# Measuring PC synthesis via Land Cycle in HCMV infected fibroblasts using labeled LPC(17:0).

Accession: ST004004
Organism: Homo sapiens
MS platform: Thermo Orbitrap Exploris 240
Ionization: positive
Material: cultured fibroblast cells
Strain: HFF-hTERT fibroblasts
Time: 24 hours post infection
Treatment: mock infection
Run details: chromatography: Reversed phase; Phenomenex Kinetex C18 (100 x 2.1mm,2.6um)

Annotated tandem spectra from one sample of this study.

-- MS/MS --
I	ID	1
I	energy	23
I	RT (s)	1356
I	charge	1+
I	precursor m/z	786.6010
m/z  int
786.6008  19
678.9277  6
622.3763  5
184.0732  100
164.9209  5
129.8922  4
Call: Level 3: PC 36:2 | C44H84NO8P | [M+H]+.
Peak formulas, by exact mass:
- m/z 184.0732 C5H15NO4P+
- m/z 786.6008 C44H85NO8P+ precursor

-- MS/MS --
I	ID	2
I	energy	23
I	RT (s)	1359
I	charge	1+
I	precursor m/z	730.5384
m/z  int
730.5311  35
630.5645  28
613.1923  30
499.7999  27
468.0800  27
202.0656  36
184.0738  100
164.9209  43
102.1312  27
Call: Fragments are those of a phosphatidylcholine. Mass fits PC 32:2, C40H76NO8P, as [M+H]+.
Peak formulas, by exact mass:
- m/z 184.0738 C5H15NO4P+
- m/z 202.0656 C15H8N+
- m/z 730.5311 C40H77NO8P+ precursor

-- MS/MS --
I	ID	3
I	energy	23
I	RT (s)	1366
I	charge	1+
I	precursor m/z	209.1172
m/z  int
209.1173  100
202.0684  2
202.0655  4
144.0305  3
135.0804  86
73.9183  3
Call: Ion formula C12H17O3+; adduct and structure open.
Peak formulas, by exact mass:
- m/z 135.0804 C9H11O+ loss of C3H6O2
- m/z 209.1173 C12H17O3+ precursor

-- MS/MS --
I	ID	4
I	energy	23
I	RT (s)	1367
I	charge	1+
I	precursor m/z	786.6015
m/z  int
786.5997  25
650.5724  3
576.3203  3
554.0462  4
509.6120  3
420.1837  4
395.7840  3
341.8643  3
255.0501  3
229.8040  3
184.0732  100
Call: [M+H]+ of PC 36:2, C44H84NO8P (rule-based lipid annotation).
Peak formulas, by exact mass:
- m/z 184.0732 C5H15NO4P+
- m/z 786.5997 C44H85NO8P+ precursor

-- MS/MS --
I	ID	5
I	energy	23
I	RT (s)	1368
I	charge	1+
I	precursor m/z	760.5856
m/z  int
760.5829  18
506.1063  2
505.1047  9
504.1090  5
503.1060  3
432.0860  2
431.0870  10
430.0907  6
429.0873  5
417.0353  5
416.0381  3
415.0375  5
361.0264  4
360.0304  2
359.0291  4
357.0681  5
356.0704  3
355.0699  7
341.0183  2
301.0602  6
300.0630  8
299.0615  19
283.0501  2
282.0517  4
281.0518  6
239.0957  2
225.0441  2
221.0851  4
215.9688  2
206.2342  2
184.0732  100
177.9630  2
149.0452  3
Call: Ion C42H83NO8P+, likely [M+H]+ of C42H82NO8P; structure open. Likely class: Glycerophospholipids.
Peak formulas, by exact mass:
- m/z 184.0732 C5H15NO4P+
- m/z 760.5829 C42H83NO8P+ precursor

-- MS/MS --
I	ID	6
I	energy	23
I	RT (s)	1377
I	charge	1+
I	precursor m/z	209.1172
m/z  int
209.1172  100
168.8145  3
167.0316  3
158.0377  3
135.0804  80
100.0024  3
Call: Ion formula C12H17O3+; adduct and structure open.
Peak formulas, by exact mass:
- m/z 135.0804 C9H11O+ loss of C3H6O2
- m/z 209.1172 C12H17O3+ precursor

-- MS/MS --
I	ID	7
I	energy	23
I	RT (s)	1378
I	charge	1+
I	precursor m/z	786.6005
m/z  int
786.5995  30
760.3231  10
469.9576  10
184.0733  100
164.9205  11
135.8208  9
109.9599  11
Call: Lipid: PC 36:2 (C44H84NO8P, [M+H]+).
Peak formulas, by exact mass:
- m/z 184.0733 C5H15NO4P+
- m/z 786.5995 C44H85NO8P+ precursor

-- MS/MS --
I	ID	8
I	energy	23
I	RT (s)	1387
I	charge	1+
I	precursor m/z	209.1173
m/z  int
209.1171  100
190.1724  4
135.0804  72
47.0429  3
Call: Ion formula C12H17O3+; adduct and structure open.
Peak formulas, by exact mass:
- m/z 135.0804 C9H11O+ loss of C3H6O2
- m/z 209.1171 C12H17O3+ precursor

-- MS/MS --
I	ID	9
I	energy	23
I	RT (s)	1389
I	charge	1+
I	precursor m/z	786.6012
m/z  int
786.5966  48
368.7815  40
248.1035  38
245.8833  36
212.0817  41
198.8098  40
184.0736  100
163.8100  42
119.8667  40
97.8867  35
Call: Fragments are those of a phosphatidylcholine. Mass fits PC 36:2, C44H84NO8P, as [M+H]+. Only the total of carbons and double bonds is known.
Peak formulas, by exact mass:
- m/z 184.0736 C5H15NO4P+
- m/z 248.1035 C14H16O4+•
- m/z 786.5966 C44H85NO8P+ precursor

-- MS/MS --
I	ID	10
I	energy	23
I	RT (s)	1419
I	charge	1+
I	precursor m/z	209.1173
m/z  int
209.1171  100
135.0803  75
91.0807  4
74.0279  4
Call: Ion formula C12H17O3+; adduct and structure open.
Peak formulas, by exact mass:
- m/z 135.0803 C9H11O+ loss of C3H6O2
- m/z 209.1171 C12H17O3+ precursor

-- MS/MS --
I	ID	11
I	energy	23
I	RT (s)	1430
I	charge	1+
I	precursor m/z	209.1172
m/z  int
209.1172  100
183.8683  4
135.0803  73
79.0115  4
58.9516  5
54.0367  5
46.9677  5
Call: Ion formula C12H17O3+; adduct and structure open.
Peak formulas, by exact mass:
- m/z 135.0803 C9H11O+ loss of C3H6O2
- m/z 209.1172 C12H17O3+ precursor

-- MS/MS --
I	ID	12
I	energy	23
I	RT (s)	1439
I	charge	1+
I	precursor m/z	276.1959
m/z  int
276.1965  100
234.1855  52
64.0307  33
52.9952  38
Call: Ion formula C17H26NO2+; adduct and structure open.
Peak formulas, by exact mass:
- m/z 64.0307 C5H4+•
- m/z 234.1855 C15H24NO+ loss of C2H2O
- m/z 276.1965 C17H26NO2+ precursor
